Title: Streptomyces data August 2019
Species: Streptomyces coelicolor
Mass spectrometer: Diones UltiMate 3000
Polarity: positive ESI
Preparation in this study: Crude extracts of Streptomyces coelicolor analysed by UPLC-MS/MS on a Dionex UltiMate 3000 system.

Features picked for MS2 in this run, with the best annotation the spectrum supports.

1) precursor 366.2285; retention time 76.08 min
260.2007; 3 / 274.2169; 1 / 276.2313; 3 / 288.1960; 4 / 302.2112; 25 [C19H28NO2+] /
304.2272; 8 [C19H30NO2+] / 306.2059; 100 [C18H28NO3+] / 320.2215; 11 [C19H30NO3+] / 330.2059; 18 [C20H28NO3+] / 348.2165; 97 [C20H30NO4+] /
366.2249; 4 [C20H32NO5+ (precursor)]
What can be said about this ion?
Ion C20H32NO5+, likely [M+H]+ of C20H31NO5; structure open.

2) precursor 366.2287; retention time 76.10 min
178.0491; 1 / 260.2001; 2 / 274.2158; 2 / 276.2319; 2 / 278.2121; 2 /
288.1959; 3 / 302.2111; 25 [C19H28NO2+] / 304.2267; 11 [C19H30NO2+] / 306.2061; 98 [C18H28NO3+] / 320.2216; 10 [C19H30NO3+] /
330.2061; 18 [C20H28NO3+] / 348.2166; 100 [C20H30NO4+] / 366.2250; 4 [C20H32NO5+ (precursor)]
Identity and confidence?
Ion C20H32NO5+, likely [M+H]+ of C20H31NO5; structure open.

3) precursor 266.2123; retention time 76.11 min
60.0454; 1 / 81.0705; 2 / 95.0860; 3 [C7H11+] / 97.1018; 1 / 109.1015; 3 [C8H13+] /
112.0395; 1 / 120.1394; 1 / 125.0479; 1 / 179.1794; 2 [C13H23+] / 196.2059; 43 [C13H26N+] /
197.1899; 2 [C13H25O+] / 224.2007; 42 [C14H26NO+] / 238.2159; 6 [C15H28NO+] / 245.2218; 1 / 266.2113; 100 [C16H28NO2+ (precursor)]
Annotation?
Composition C16H28NO2+; not identified further.

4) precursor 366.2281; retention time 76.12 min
204.0654; 1 / 260.2010; 2 / 276.2329; 3 / 278.2120; 2 / 288.1955; 4 /
292.2256; 1 / 302.2110; 25 [C19H28NO2+] / 304.2264; 9 [C19H30NO2+] / 306.2060; 100 [C18H28NO3+] / 320.2217; 10 [C19H30NO3+] /
330.2061; 16 [C20H28NO3+] / 348.2164; 99 [C20H30NO4+] / 366.2250; 4 [C20H32NO5+ (precursor)]
What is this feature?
Ion C20H32NO5+, likely [M+H]+ of C20H31NO5; structure open.

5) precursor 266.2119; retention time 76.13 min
53.9401; 1 / 53.9509; 1 / 60.0454; 2 / 70.0659; 1 / 81.0706; 2 /
83.0862; 2 / 91.8777; 2 / 95.0859; 5 [C7H11+] / 109.1015; 5 [C8H13+] / 123.1166; 2 /
179.1798; 4 [C13H23+] / 196.2058; 86 [C13H26N+] / 197.1898; 3 / 224.2007; 80 [C14H26NO+] / 238.1955; 2 /
238.2163; 11 [C15H28NO+] / 266.2112; 100 [C16H28NO2+ (precursor)]
What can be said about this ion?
Composition C16H28NO2+; not identified further.

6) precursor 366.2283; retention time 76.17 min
260.2016; 4 [C17H26NO+] / 276.2336; 4 [C18H30NO+] / 302.2122; 24 [C19H28NO2+] / 304.2263; 10 [C19H30NO2+] / 306.2063; 94 [C18H28NO3+] /
320.2236; 8 [C19H30NO3+] / 330.2078; 14 [C20H28NO3+] / 348.2167; 100 [C20H30NO4+]
Identity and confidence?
Ion C20H32NO5+, likely [M+H]+ of C20H31NO5; structure open.

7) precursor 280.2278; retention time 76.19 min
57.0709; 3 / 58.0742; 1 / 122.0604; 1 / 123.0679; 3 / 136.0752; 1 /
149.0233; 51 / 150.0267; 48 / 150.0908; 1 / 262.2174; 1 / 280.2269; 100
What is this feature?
Unknown.

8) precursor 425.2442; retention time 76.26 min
94.0293; 25 [C5H4NO+] / 178.0501; 12 [C9H8NO3+] / 189.0658; 18 [C10H9N2O2+] / 191.0815; 17 [C10H11N2O2+] / 192.0852; 5 /
235.0710; 23 [C11H11N2O4+] / 248.2009; 32 [C16H26NO+] / 300.1956; 36 [C19H26NO2+] / 332.2219; 69 [C20H30NO3+] / 349.2260; 7 /
358.2010; 17 [C21H28NO4+] / 366.2302; 17 [C23H30N2O2+•] / 379.2372; 8 [C24H31N2O2+] / 381.2527; 14 [C24H33N2O2+] / 393.2165; 29 [C24H29N2O3+] /
397.2483; 5 [C24H33N2O3+] / 407.2328; 81 [C25H31N2O3+] / 425.2435; 100 [C25H33N2O4+ (precursor)]
Identity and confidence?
Composition C25H33N2O4+; not identified further.

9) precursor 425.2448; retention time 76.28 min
94.0292; 27 [C5H4NO+] / 178.0499; 15 [C9H8NO3+] / 189.0659; 5 [C10H9N2O2+] / 191.0809; 9 [C10H11N2O2+] / 235.0712; 7 [C11H11N2O4+] /
248.2008; 36 [C16H26NO+] / 300.1952; 52 [C19H26NO2+] / 316.1910; 6 [C19H26NO3+] / 326.1746; 4 / 332.2215; 100 [C20H30NO3+] /
349.2272; 7 [C23H29N2O+] / 351.2054; 4 / 358.2000; 24 / 366.2302; 23 [C23H30N2O2+•] / 381.2542; 19 [C24H33N2O2+] /
393.2165; 32 [C24H29N2O3+] / 407.2329; 92 [C25H31N2O3+] / 425.2429; 65 [C25H33N2O4+ (precursor)]
Which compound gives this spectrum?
Composition C25H33N2O4+; not identified further.

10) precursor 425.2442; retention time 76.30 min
94.0293; 27 [C5H4NO+] / 178.0497; 18 [C9H8NO3+] / 191.0806; 11 / 248.2007; 44 [C16H26NO+] / 300.1957; 55 [C19H26NO2+] /
304.2266; 4 [C19H30NO2+] / 316.1896; 7 / 326.1741; 7 [C20H24NO3+] / 332.2215; 100 [C20H30NO3+] / 349.2277; 8 [C23H29N2O+] /
358.2008; 24 [C21H28NO4+] / 365.2227; 6 [C23H29N2O2+] / 366.2301; 26 [C23H30N2O2+•] / 379.2357; 4 / 381.2533; 21 [C24H33N2O2+] /
393.2168; 41 [C24H29N2O3+] / 407.2329; 86 [C25H31N2O3+] / 425.2434; 60 [C25H33N2O4+ (precursor)]
What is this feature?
Composition C25H33N2O4+; not identified further.

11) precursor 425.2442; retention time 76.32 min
94.0294; 26 [C5H4NO+] / 133.0859; 4 / 178.0497; 16 [C9H8NO3+] / 191.0814; 13 [C10H11N2O2+] / 248.2008; 46 [C16H26NO+] /
300.1956; 55 [C19H26NO2+] / 316.1896; 6 / 326.1749; 4 [C20H24NO3+] / 332.2215; 100 [C20H30NO3+] / 349.2248; 6 /
358.1998; 26 / 365.2223; 6 [C23H29N2O2+] / 366.2298; 24 [C23H30N2O2+•] / 379.2374; 4 / 381.2536; 18 [C24H33N2O2+] /
393.2171; 48 [C24H29N2O3+] / 407.2325; 92 [C25H31N2O3+] / 425.2435; 50 [C25H33N2O4+ (precursor)]
Which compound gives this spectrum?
Composition C25H33N2O4+; not identified further.

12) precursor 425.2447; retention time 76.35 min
94.0294; 22 [C5H4NO+] / 178.0494; 17 [C9H8NO3+] / 191.0809; 11 [C10H11N2O2+] / 248.2008; 45 [C16H26NO+] / 300.1956; 55 [C19H26NO2+] /
304.2267; 4 / 316.1907; 8 [C19H26NO3+] / 326.1729; 7 / 332.2215; 100 [C20H30NO3+] / 349.2261; 7 /
358.2010; 18 [C21H28NO4+] / 365.2221; 3 / 366.2306; 29 [C23H30N2O2+•] / 375.2055; 6 [C24H27N2O2+] / 381.2544; 21 [C24H33N2O2+] /
393.2165; 67 [C24H29N2O3+] / 407.2331; 83 [C25H31N2O3+] / 425.2438; 53 [C25H33N2O4+ (precursor)]
Best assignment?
Composition C25H33N2O4+; not identified further.

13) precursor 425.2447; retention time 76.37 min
94.0294; 21 [C5H4NO+] / 178.0498; 16 [C9H8NO3+] / 191.0818; 4 [C10H11N2O2+] / 248.2005; 42 [C16H26NO+] / 300.1954; 45 [C19H26NO2+] /
316.1906; 8 [C19H26NO3+] / 326.1745; 6 [C20H24NO3+] / 332.2214; 88 [C20H30NO3+] / 349.2264; 6 [C23H29N2O+] / 358.2008; 17 [C21H28NO4+] /
365.2242; 3 / 366.2294; 24 [C23H30N2O2+•] / 375.2061; 4 / 381.2533; 16 [C24H33N2O2+] / 392.2081; 3 /
393.2169; 100 [C24H29N2O3+] / 407.2329; 73 [C25H31N2O3+] / 425.2432; 60 [C25H33N2O4+ (precursor)]
Annotation?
Composition C25H33N2O4+; not identified further.

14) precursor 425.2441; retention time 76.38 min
94.0294; 10 [C5H4NO+] / 178.0500; 9 [C9H8NO3+] / 248.2007; 18 [C16H26NO+] / 300.1957; 22 [C19H26NO2+] / 304.2270; 2 /
316.1915; 3 / 323.1386; 3 / 326.1752; 3 / 332.2214; 46 [C20H30NO3+] / 349.2266; 4 /
358.2002; 11 [C21H28NO4+] / 365.2220; 2 / 366.2297; 12 [C23H30N2O2+•] / 375.2075; 6 [C24H27N2O2+] / 381.2532; 10 [C24H33N2O2+] /
393.2169; 100 [C24H29N2O3+] / 407.2328; 43 [C25H31N2O3+] / 425.2438; 40 [C25H33N2O4+ (precursor)]
What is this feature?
Composition C25H33N2O4+; not identified further.

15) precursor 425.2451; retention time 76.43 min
89.0604; 2 / 91.8829; 2 / 94.0296; 2 / 213.0655; 2 / 248.2003; 4 [C16H26NO+] /
300.1953; 5 [C19H26NO2+] / 323.1380; 4 [C19H19N2O3+] / 332.2221; 11 [C20H30NO3+] / 349.2245; 2 / 358.1997; 2 /
365.2227; 2 / 366.2313; 2 / 375.2068; 5 [C24H27N2O2+] / 378.6958; 2 / 381.2535; 2 /
393.2169; 100 [C24H29N2O3+] / 407.2325; 9 [C25H31N2O3+] / 425.2437; 23 [C25H33N2O4+ (precursor)]
Best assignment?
Composition C25H33N2O4+; not identified further.

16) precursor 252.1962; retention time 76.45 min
55.0553; 3 [C4H7+] / 57.0708; 23 [C4H9+] / 67.0551; 3 [C5H7+] / 69.0708; 4 [C5H9+] / 71.0863; 9 [C5H11+] /
81.0705; 6 [C6H9+] / 83.0862; 5 [C6H11+] / 85.1019; 7 [C6H13+] / 95.0858; 7 [C7H11+] / 98.0241; 37 [C4H4NO2+] /
108.0444; 3 [C6H6NO+] / 109.1013; 6 [C8H13+] / 112.0396; 49 [C5H6NO2+] / 135.1174; 3 [C10H15+] / 196.2066; 3 [C13H26N+] /
211.1430; 5 / 234.1856; 3 [C15H24NO+] / 252.1957; 100 [C15H26NO2+ (precursor)]
Best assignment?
Composition C15H26NO2+; not identified further.

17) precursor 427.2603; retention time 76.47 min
83.0499; 13 [C5H7O+] / 175.0154; 2 / 227.0460; 3 [C12H7N2O3+] / 257.0566; 2 [C13H9N2O4+] / 262.2151; 2 /
263.2198; 2 / 283.1087; 5 [C16H15N2O3+] / 296.2039; 1 / 298.2191; 8 / 313.1200; 13 [C17H17N2O4+] /
315.0993; 1 / 349.2262; 3 [C20H31NO4+•] / 371.1620; 9 / 377.2215; 7 [C24H29N2O2+] / 381.2538; 2 [C24H33N2O2+] /
395.2325; 20 [C24H31N2O3+] / 409.2505; 6 [C25H33N2O3+] / 427.2594; 100 [C25H35N2O4+ (precursor)]
Best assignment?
Best formula C25H34N2O4 as [M+H]+; not identified further.

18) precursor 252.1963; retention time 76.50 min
55.0517; 3 / 57.0708; 16 [C4H9+] / 67.0550; 6 [C5H7+] / 71.0865; 7 [C5H11+] / 81.0706; 8 [C6H9+] /
85.1016; 5 [C6H13+] / 95.0860; 14 [C7H11+] / 98.0242; 34 [C4H4NO2+] / 98.0602; 5 [C5H8NO+] / 109.1018; 6 [C8H13+] /
112.0397; 33 [C5H6NO2+] / 121.1015; 5 [C9H13+] / 162.9712; 4 / 173.1753; 4 / 180.0304; 5 /
234.1856; 5 [C15H24NO+] / 252.1957; 100 [C15H26NO2+ (precursor)]
What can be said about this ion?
Composition C15H26NO2+; not identified further.

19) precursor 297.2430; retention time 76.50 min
57.0708; 26 [C4H9+] / 67.0551; 29 [C5H7+] / 81.0706; 43 [C6H9+] / 83.0864; 6 [C6H11+] / 91.0551; 7 [C7H7+] /
93.0706; 7 [C7H9+] / 95.0861; 41 [C7H11+] / 107.0860; 6 [C8H11+] / 109.1015; 40 [C8H13+] / 121.1018; 9 [C9H13+] /
123.1170; 22 [C9H15+] / 127.1118; 17 [C8H15O+] / 135.1170; 12 [C10H15+] / 137.1329; 8 [C10H17+] / 153.1275; 7 [C10H17O+] /
155.1428; 13 [C10H19O+] / 169.1222; 100 [C10H17O2+] / 279.2320; 21 [C18H31O2+]
What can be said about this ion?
Composition C18H33O3+; not identified further.

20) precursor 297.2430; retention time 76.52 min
57.0708; 23 [C4H9+] / 67.0551; 25 [C5H7+] / 69.0709; 7 [C5H9+] / 81.0706; 51 [C6H9+] / 91.0548; 7 [C7H7+] /
93.0704; 8 [C7H9+] / 95.0861; 46 [C7H11+] / 107.0858; 6 [C8H11+] / 109.1014; 35 [C8H13+] / 121.1016; 6 [C9H13+] /
123.1171; 21 [C9H15+] / 127.1118; 19 [C8H15O+] / 135.1169; 12 [C10H15+] / 153.1275; 7 [C10H17O+] / 155.1431; 14 [C10H19O+] /
169.1223; 100 [C10H17O2+] / 251.2367; 9 [C17H31O+] / 279.2311; 17 [C18H31O2+]
What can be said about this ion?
Composition C18H33O3+; not identified further.

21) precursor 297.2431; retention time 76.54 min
57.0708; 35 [C4H9+] / 67.0549; 32 [C5H7+] / 69.0707; 21 [C5H9+] / 81.0705; 62 [C6H9+] / 83.0862; 12 [C6H11+] /
91.0548; 20 [C7H7+] / 95.0862; 52 [C7H11+] / 109.1013; 47 [C8H13+] / 121.1012; 11 [C9H13+] / 123.1170; 24 [C9H15+] /
127.1116; 24 [C8H15O+] / 135.1166; 17 [C10H15+] / 137.1325; 10 [C10H17+] / 139.1115; 14 [C9H15O+] / 153.1266; 12 /
155.1430; 22 [C10H19O+] / 169.1222; 100 [C10H17O2+] / 279.2319; 30 [C18H31O2+]
What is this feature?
Composition C18H33O3+; not identified further.

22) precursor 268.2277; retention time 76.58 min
57.0708; 7 [C4H9+] / 69.0706; 7 [C5H9+] / 81.0704; 6 [C6H9+] / 83.0861; 5 [C6H11+] / 93.0702; 7 [C7H9+] /
95.0859; 8 [C7H11+] / 96.0449; 9 [C5H6NO+] / 109.1015; 5 [C8H13+] / 111.0442; 11 [C6H7O2+] / 121.1013; 9 [C9H13+] /
125.0596; 9 [C7H9O2+] / 135.1168; 7 [C10H15+] / 191.1793; 6 [C14H23+] / 223.2053; 9 [C15H27O+] / 236.2012; 14 [C15H26NO+] /
240.2323; 7 [C15H30NO+] / 251.2006; 29 [C16H27O2+] / 268.2268; 100 [C16H30NO2+ (precursor)]
What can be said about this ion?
Composition C16H30NO2+; not identified further.

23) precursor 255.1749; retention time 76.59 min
55.0188; 3 / 79.0549; 4 / 91.0547; 2 / 93.0704; 4 / 105.0701; 3 /
107.0859; 19 [C8H11+] / 109.0652; 8 [C7H9O+] / 117.0702; 7 [C9H9+] / 121.1012; 4 / 133.1016; 3 /
135.0804; 100 [C9H11O+] / 145.1012; 3 / 171.1165; 3 / 173.1324; 7 [C13H17+] / 196.1244; 7 /
197.1325; 2 / 211.1478; 23 [C16H19+] / 213.1633; 3
Annotation?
Composition C18H23O+; not identified further.

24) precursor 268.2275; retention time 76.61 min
69.0708; 7 [C5H9+] / 81.0706; 7 [C6H9+] / 93.0704; 9 [C7H9+] / 95.0859; 8 [C7H11+] / 96.0449; 6 [C5H6NO+] /
97.0653; 5 [C6H9O+] / 107.0862; 6 [C8H11+] / 111.0442; 13 [C6H7O2+] / 113.0601; 7 [C6H9O2+] / 121.1013; 8 [C9H13+] /
125.0597; 9 [C7H9O2+] / 135.1167; 5 [C10H15+] / 191.1795; 8 [C14H23+] / 223.2053; 10 [C15H27O+] / 236.2010; 17 [C15H26NO+] /
240.2322; 5 [C15H30NO+] / 251.2006; 28 [C16H27O2+] / 268.2270; 100 [C16H30NO2+ (precursor)]
Best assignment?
Composition C16H30NO2+; not identified further.

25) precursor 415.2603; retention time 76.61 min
57.0708; 9 [C4H9+] / 71.0864; 6 [C5H11+] / 81.0705; 7 [C6H9+] / 83.0863; 7 [C6H11+] / 95.0861; 13 [C7H11+] /
109.1016; 9 [C8H13+] / 121.1012; 6 [C9H13+] / 161.0708; 18 [C9H9N2O+] / 187.0865; 51 [C11H11N2O+] / 197.0712; 7 [C12H9N2O+] /
199.0501; 13 [C11H7N2O2+] / 214.0735; 90 [C12H10N2O2+•] / 215.0813; 26 [C12H11N2O2+] / 306.2063; 18 [C18H28NO3+] / 351.2416; 8 /
369.2537; 9 [C23H33N2O2+] / 379.2373; 17 [C24H31N2O2+] / 397.2483; 100 [C24H33N2O3+]
Which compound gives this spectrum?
Best formula C24H34N2O4 as [M+H]+; not identified further.

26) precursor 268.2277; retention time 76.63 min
57.0710; 5 [C4H9+] / 69.0709; 7 [C5H9+] / 79.0552; 5 [C6H7+] / 81.0708; 7 [C6H9+] / 83.0863; 8 [C6H11+] /
95.0863; 7 [C7H11+] / 97.0652; 5 [C6H9O+] / 97.1019; 5 [C7H13+] / 107.0864; 5 [C8H11+] / 111.0447; 9 [C6H7O2+] /
125.0600; 8 [C7H9O2+] / 135.0808; 6 [C9H11O+] / 219.1750; 5 [C15H23O+] / 223.2056; 11 [C15H27O+] / 236.2021; 12 [C15H26NO+] /
240.2334; 10 [C15H30NO+] / 251.2007; 33 [C16H27O2+] / 268.2267; 100 [C16H30NO2+ (precursor)]
Annotation?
Composition C16H30NO2+; not identified further.

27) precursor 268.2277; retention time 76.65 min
69.0707; 7 [C5H9+] / 81.0704; 5 [C6H9+] / 83.0864; 8 [C6H11+] / 91.8839; 8 / 93.0706; 9 [C7H9+] /
96.0447; 5 [C5H6NO+] / 97.0653; 5 [C6H9O+] / 107.0857; 6 [C8H11+] / 111.0447; 10 [C6H7O2+] / 121.1017; 6 [C9H13+] /
125.0592; 5 [C7H9O2+] / 219.1742; 5 [C15H23O+] / 223.2056; 9 [C15H27O+] / 233.1902; 5 [C16H25O+] / 236.2013; 12 [C15H26NO+] /
240.2329; 6 [C15H30NO+] / 251.2008; 22 [C16H27O2+] / 268.2270; 100 [C16H30NO2+ (precursor)]
Best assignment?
Composition C16H30NO2+; not identified further.

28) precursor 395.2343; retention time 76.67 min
68.0509; 1 / 135.0560; 2 / 147.0552; 2 / 161.0707; 3 / 238.0982; 1 /
239.0813; 1 / 239.1021; 1 / 241.1598; 2 / 269.1535; 19 [C18H21O2+] / 282.1848; 1 /
287.1635; 1 / 332.2028; 1 / 349.2272; 7 [C23H29N2O+] / 359.2116; 8 [C24H27N2O+] / 360.1966; 2 /
377.2221; 100 [C24H29N2O2+] / 380.2627; 2
What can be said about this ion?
Best ion formula, uncertain: C24H31N2O3+.

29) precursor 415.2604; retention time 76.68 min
57.0709; 8 [C4H9+] / 69.0709; 7 [C5H9+] / 71.0862; 6 [C5H11+] / 81.0705; 9 [C6H9+] / 95.0857; 13 [C7H11+] /
121.1010; 7 [C9H13+] / 161.0714; 28 [C9H9N2O+] / 183.1746; 7 [C12H23O+] / 187.0863; 53 [C11H11N2O+] / 189.0657; 8 [C10H9N2O2+] /
199.0507; 15 [C11H7N2O2+] / 214.0735; 97 [C12H10N2O2+•] / 215.0812; 26 [C12H11N2O2+] / 306.2055; 16 [C18H28NO3+] / 351.2422; 10 [C23H31N2O+] /
369.2539; 12 [C23H33N2O2+] / 379.2361; 21 / 397.2485; 100 [C24H33N2O3+]
Identity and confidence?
C24H35N2O4+ fits the precursor and fragments; [M+H]+ of C24H34N2O4. Structure not assigned.
